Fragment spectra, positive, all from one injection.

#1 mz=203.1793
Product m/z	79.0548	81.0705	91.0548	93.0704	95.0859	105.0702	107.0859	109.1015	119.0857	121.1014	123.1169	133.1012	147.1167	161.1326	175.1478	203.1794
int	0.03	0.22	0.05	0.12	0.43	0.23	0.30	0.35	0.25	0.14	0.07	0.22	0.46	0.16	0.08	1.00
annotation	C6H7+	C6H9+	C7H7+	C7H9+	C7H11+	C8H9+	C8H11+	C8H13+	C9H11+	C9H13+	C9H15+	C10H13+	C11H15+	C12H17+	C13H19+	precursor
Which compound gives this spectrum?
Composition C15H23+; not identified further. Retention 287 s.

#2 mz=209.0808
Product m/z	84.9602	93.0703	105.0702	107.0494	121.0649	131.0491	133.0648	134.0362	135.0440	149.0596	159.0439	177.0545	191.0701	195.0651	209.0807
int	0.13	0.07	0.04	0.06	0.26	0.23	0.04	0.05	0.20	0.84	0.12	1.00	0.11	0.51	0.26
annotation	-	C7H9+	C8H9+	C7H7O+	C8H9O+	C9H7O+	C9H9O+	-	C8H7O2+	C9H9O2+	C10H7O2+	C10H9O3+	C11H11O3+	C10H11O4+	precursor
Annotation?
Composition C11H13O4+; not identified further. Retention 289 s.

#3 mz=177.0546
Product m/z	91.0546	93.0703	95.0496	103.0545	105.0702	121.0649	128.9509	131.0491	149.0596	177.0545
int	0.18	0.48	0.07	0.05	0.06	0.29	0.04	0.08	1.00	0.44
annotation	C7H7+	C7H9+	C6H7O+	C8H7+	C8H9+	C8H9O+	-	C9H7O+	C9H9O2+	precursor
What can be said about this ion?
Composition C10H9O3+; not identified further. Class: Benzofurans. Retention 291 s.

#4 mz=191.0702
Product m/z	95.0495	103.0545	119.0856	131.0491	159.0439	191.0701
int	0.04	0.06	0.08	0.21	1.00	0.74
annotation	C6H7O+	C8H7+	C9H11+	C9H7O+	C10H7O2+	precursor
Best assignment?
Level 3: related to the [M+H-H2O]+ ion of Sinapyl alcohol, COc1cc(C=CCO)cc(OC)c1O, with -H2 (-2.0157 Da). 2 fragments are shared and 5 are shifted. Ion formula C11H11O3+. The link is tentative. Retention 292 s.

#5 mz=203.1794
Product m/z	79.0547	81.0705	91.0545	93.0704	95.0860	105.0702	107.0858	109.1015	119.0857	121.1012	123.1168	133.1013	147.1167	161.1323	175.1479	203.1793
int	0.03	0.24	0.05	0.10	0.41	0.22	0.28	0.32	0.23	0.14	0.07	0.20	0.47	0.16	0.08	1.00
annotation	C6H7+	C6H9+	C7H7+	C7H9+	C7H11+	C8H9+	C8H11+	C8H13+	C9H11+	C9H13+	C9H15+	C10H13+	C11H15+	C12H17+	C13H19+	precursor
Best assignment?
Composition C15H23+; not identified further. Retention 293 s.

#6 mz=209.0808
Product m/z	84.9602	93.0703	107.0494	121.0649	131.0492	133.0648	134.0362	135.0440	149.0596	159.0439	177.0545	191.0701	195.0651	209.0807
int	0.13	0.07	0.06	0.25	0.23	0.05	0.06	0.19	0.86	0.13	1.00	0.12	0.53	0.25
annotation	-	C7H9+	C7H7O+	C8H9O+	C9H7O+	C9H9O+	-	C8H7O2+	C9H9O2+	C10H7O2+	C10H9O3+	C11H11O3+	C10H11O4+	precursor
Which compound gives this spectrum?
Composition C11H13O4+; not identified further. Retention 294 s.

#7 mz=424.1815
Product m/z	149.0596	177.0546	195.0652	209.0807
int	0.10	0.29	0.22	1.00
annotation	C9H9O2+	C10H9O3+	C10H11O4+	C11H13O4+
What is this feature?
C17H30NO11+; most likely C17H26O11 as [M+NH4]+. No structure assigned. Class: Prenol lipids. Retention 294 s.
Candidates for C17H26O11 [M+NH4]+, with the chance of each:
- Ipolamiide, COC(=O)C1=COC(OC2OC(CO)C(O)C(O)C2O)C2C(C)(O)CCC12O: 29%
- 5,9-epi-penstemoside, COC(=O)C1=COC(OC2OC(CO)C(O)C(O)C2O)C2C(C)CC(O)C12O: 6%
- Shanzhiside methyl ester, COC(=O)C1=COC(OC2OC(CO)C(O)C(O)C2O)C2C1C(O)CC2(C)O: 6%
- none of these: 59%

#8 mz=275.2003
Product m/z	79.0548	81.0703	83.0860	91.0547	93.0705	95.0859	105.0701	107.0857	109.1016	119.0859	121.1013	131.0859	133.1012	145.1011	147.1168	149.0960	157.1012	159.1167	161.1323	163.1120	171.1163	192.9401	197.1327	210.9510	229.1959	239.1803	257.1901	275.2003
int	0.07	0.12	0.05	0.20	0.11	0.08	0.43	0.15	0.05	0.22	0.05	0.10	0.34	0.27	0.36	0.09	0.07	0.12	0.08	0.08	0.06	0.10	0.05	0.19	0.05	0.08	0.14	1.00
annotation	C6H7+	C6H9+	C6H11+	C7H7+	C7H9+	C7H11+	C8H9+	C8H11+	C8H13+	C9H11+	C9H13+	C10H11+	C10H13+	C11H13+	C11H15+	C10H13O+	C12H13+	C12H15+	C12H17+	C11H15O+	C13H15+	-	C15H17+	-	C17H25+	C18H23+	C18H25O+	precursor
Annotation?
Composition C18H27O2+; not identified further. Class: Fatty Acyls. Retention 296 s.

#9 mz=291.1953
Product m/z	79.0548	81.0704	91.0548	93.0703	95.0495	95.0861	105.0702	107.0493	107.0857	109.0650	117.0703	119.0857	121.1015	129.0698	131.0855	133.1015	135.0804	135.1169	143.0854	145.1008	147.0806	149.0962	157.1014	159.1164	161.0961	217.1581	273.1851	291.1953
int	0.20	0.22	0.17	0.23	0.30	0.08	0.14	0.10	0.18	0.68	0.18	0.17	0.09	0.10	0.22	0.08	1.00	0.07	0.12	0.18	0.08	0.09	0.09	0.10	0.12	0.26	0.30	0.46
annotation	C6H7+	C6H9+	C7H7+	C7H9+	C6H7O+	C7H11+	C8H9+	C7H7O+	C8H11+	C7H9O+	C9H9+	C9H11+	C9H13+	C10H9+	C10H11+	C10H13+	C9H11O+	C10H15+	C11H11+	C11H13+	C10H11O+	C10H13O+	C12H13+	C12H15+	C11H13O+	-	C18H25O2+	precursor
Which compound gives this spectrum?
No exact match. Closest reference: 8-[3-oxo-2-[(E)-pent-2-enyl]cyclopenten-1-yl]octanoic acid, CCC=CCC1=C(CCCCCCCC(=O)O)CCC1=O ([M+H]+ 293.2111), shifted by -2.0157 (-H2). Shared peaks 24, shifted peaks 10. So [M+H]+ of C18H26O3. Treat the relationship as a lead only. Retention 296 s.

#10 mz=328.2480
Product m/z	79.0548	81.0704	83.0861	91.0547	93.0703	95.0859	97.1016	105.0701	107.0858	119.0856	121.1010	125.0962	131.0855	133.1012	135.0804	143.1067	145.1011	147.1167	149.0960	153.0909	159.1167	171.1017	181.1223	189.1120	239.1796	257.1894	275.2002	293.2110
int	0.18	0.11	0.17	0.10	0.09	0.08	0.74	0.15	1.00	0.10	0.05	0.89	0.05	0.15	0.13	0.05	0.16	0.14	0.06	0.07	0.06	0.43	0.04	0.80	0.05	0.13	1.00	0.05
annotation	C6H7+	C6H9+	C6H11+	C7H7+	C7H9+	C7H11+	C7H13+	C8H9+	C8H11+	C9H11+	C9H13+	C8H13O+	C10H11+	C10H13+	C9H11O+	C8H15O2+	C11H13+	C11H15+	C10H13O+	C9H13O2+	C12H15+	C9H15O3+	C11H17O2+	C9H17O4+	C18H23+	C18H25O+	C18H27O2+	C18H29O3+
Which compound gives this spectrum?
Composition C18H34NO4+; not identified further. Retention 296 s.

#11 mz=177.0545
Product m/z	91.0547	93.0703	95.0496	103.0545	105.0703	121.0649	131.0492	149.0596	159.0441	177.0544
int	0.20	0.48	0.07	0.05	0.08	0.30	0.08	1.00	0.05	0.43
annotation	C7H7+	C7H9+	C6H7O+	C8H7+	C8H9+	C8H9O+	C9H7O+	C9H9O2+	C10H7O2+	precursor
Annotation?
Composition C10H9O3+; not identified further. Class: Benzofurans. Retention 297 s.

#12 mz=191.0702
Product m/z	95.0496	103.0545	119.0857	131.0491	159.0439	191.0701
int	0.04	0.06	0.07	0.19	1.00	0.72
annotation	C6H7O+	C8H7+	C9H11+	C9H7O+	C10H7O2+	precursor
Identity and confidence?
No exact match. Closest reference: Sinapyl alcohol, COc1cc(C=CCO)cc(OC)c1O ([M+H-H2O]+ 193.0859), shifted by -2.0157 (-H2). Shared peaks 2, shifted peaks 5. Ion formula C11H11O3+. The formula is firmer than the structure. Retention 297 s.

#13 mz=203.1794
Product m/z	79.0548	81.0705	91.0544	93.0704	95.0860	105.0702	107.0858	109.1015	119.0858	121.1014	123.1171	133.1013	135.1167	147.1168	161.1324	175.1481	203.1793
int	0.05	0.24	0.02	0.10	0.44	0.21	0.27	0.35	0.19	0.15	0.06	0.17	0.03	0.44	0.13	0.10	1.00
annotation	C6H7+	C6H9+	C7H7+	C7H9+	C7H11+	C8H9+	C8H11+	C8H13+	C9H11+	C9H13+	C9H15+	C10H13+	C10H15+	C11H15+	C12H17+	C13H19+	precursor
What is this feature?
Composition C15H23+; not identified further. Retention 298 s.

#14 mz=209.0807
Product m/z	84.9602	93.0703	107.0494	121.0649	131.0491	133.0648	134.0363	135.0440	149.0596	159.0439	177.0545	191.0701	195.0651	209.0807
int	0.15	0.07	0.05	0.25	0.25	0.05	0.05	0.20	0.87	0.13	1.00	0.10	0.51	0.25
annotation	-	C7H9+	C7H7O+	C8H9O+	C9H7O+	C9H9O+	-	C8H7O2+	C9H9O2+	C10H7O2+	C10H9O3+	C11H11O3+	C10H11O4+	precursor
Best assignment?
Composition C11H13O4+; not identified further. Retention 299 s.

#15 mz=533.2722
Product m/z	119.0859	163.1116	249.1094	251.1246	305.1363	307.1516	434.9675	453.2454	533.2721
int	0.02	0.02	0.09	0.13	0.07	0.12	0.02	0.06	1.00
annotation	C9H11+	C11H15O+	C12H18NaO4+	C12H20NaO4+	C15H22NaO5+	C15H24NaO5+	-	C22H38NaO8+	precursor
What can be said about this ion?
C27H42NaO9+; most likely C27H42O9 as [M+Na]+. No structure assigned. Retention 300 s.

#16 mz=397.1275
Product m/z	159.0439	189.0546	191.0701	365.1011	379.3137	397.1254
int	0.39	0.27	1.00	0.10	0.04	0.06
annotation	C10H7O2+	C11H9O3+	C11H11O3+	-	-	precursor
What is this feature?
Composition C22H21O7+; not identified further. Retention 302 s.

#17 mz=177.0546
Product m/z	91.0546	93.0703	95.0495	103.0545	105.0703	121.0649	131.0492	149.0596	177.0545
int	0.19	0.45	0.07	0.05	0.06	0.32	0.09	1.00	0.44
annotation	C7H7+	C7H9+	C6H7O+	C8H7+	C8H9+	C8H9O+	C9H7O+	C9H9O2+	precursor
What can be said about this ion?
Composition C10H9O3+; not identified further. Class: Benzofurans. Retention 302 s.

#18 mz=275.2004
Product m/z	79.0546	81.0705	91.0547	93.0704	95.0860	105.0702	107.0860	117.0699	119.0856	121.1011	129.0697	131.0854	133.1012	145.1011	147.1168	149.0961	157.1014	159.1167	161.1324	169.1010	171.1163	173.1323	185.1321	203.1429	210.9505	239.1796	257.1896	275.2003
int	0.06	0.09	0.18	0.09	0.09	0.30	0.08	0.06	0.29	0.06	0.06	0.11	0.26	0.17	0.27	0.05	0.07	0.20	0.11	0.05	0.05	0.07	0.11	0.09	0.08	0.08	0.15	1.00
annotation	C6H7+	C6H9+	C7H7+	C7H9+	C7H11+	C8H9+	C8H11+	C9H9+	C9H11+	C9H13+	C10H9+	C10H11+	C10H13+	C11H13+	C11H15+	C10H13O+	C12H13+	C12H15+	C12H17+	-	C13H15+	C13H17+	C14H17+	C14H19O+	-	C18H23+	C18H25O+	precursor
Best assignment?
Composition C18H27O2+; not identified further. Class: Fatty Acyls. Retention 303 s.

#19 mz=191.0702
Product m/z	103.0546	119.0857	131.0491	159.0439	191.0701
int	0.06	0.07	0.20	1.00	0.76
annotation	C8H7+	C9H11+	C9H7O+	C10H7O2+	precursor
What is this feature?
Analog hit: Sinapyl alcohol | COc1cc(C=CCO)cc(OC)c1O | [M+H-H2O]+ | delta -2.0157 | -H2. 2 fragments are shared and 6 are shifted. That gives C11H11O3+. The link is tentative. May be an in-source fragment of scan 16. Retention 303 s.

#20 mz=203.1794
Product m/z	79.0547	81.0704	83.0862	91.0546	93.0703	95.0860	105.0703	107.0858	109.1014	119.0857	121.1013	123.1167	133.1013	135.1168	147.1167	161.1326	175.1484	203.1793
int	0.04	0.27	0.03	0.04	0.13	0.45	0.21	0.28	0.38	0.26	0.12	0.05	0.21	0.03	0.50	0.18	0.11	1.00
annotation	C6H7+	C6H9+	C6H11+	C7H7+	C7H9+	C7H11+	C8H9+	C8H11+	C8H13+	C9H11+	C9H13+	C9H15+	C10H13+	C10H15+	C11H15+	C12H17+	C13H19+	precursor
Annotation?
Composition C15H23+; not identified further. Retention 304 s.

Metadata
Species: Stachytarpheta cayennensis
Mass spectrometer: Q Exactive
Method: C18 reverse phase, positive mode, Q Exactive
Latitude and longitude as deposited: 21.63 N, 158.05 W
Material: plant
Extract: methanol-water (4:1)
Data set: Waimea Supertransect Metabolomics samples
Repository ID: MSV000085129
